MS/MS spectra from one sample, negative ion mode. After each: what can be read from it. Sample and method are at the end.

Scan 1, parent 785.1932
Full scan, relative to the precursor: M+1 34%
623.164 100 = C28H31O16- | 740.357 15
Assignment: Ion formula C37H37O19-; adduct and structure open. Retention time: 2689 s. Energy setting: 35.

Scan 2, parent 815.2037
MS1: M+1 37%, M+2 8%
653.155 20 | 654.160 100 = C32H30O15-• | 696.174 2
Assignment: Ion formula C38H39O20-; adduct and structure open. Retention time: 2719 s. Energy setting: 35.

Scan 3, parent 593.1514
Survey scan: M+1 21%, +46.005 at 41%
269.195 1 | 284.054 25 = C12H12O8-• | 285.182 10 | 299.078 100 = C13H15O8-
327.159 1 | 341.120 4 | 443.240 2 | 447.258 3
461.213 14 | 473.116 3
Assignment: Ion formula C27H29O15-; adduct and structure open. Retention time: 2789 s. Energy setting: 35.

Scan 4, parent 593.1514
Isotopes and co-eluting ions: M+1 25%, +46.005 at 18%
284.086 19 | 299.078 100 = C13H15O8- | 341.153 4 = C24H21O2- | 473.156 1
Assignment: Ion formula C27H29O15-; adduct and structure open. Retention time: 2843 s. Energy setting: 35.

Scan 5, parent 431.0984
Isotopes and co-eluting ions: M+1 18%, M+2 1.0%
269.066 100 = C12H13O7- | 270.036 12 | 311.088 3
Assignment: Ion formula C21H19O10-; adduct and structure open. Retention time: 2868 s. Energy setting: 35.

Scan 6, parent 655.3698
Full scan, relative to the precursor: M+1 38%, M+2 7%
187.118 6 = C5H14F3N4- | 249.276 7 | 253.085 2 | 261.187 4
405.276 21 | 423.255 100 | 590.129 1 | 593.665 2
637.388 6
Assignment: Formula C34H47F3N8O2 ([M-H]-), rings plus double bonds: 14. No structure assigned. Retention time: 4959 s. Energy setting: 35.

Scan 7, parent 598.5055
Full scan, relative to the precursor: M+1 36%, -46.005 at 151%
415.107 1 | 497.230 1 | 552.440 100 = C33H60O6-• | 575.355 1
580.496 8 = C35H66NO5- loss of H2O
Assignment: Best ion formula, uncertain: C35H68NO6-. Retention time: 5455 s. Energy setting: 35.

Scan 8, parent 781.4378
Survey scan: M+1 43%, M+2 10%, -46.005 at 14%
221.188 1 | 235.137 2 | 253.198 4 | 277.268 19
281.090 3 | 341.378 3 | 361.068 2 | 379.368 1
389.279 2 | 457.260 14 = C27H37O6- | 468.376 2 | 513.198 7 = C24H33O12-
533.382 1 | 545.571 2 | 581.037 1 | 592.980 2
602.433 1 | 607.583 2 | 616.884 1 | 622.754 1
666.146 2 | 681.537 2 | 695.695 1 | 697.512 1
712.526 3 | 713.504 2 | 717.445 7 | 721.261 2
726.719 1 | 735.431 100 = C40H63O12- loss of CH2O2 | 736.543 2 | 745.628 3
762.511 10 | 763.574 13
Assignment: Ion formula C41H65O14-; adduct and structure open. Retention time: 5863 s. Energy setting: 35.

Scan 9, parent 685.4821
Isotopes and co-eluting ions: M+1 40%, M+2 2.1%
251.285 7 | 255.223 34 | 256.242 7 | 279.234 100 = C18H31O2-
280.242 30 | 423.301 12 | 424.298 3 | 429.417 1
447.222 1 | 505.877 1 | 560.405 1 | 602.233 1
628.414 1 | 642.035 2 | 667.661 2 | 668.645 3
Assignment: Likely formula C38H71O8P ([M-H]-, ion C38H70O8P-). Likely class: Glycerophospholipids. Retention time: 6016 s. Energy setting: 35.

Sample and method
Listed for the study as a whole: Petroselinum crispum, blank sample
MS platform: LTQ-FT (Thermo Fisher Scientific)
Sample: organism: Petroselinum crispum; tissue: shoot; cultivar: Paramount
Project: LC-MS analysis of parsley
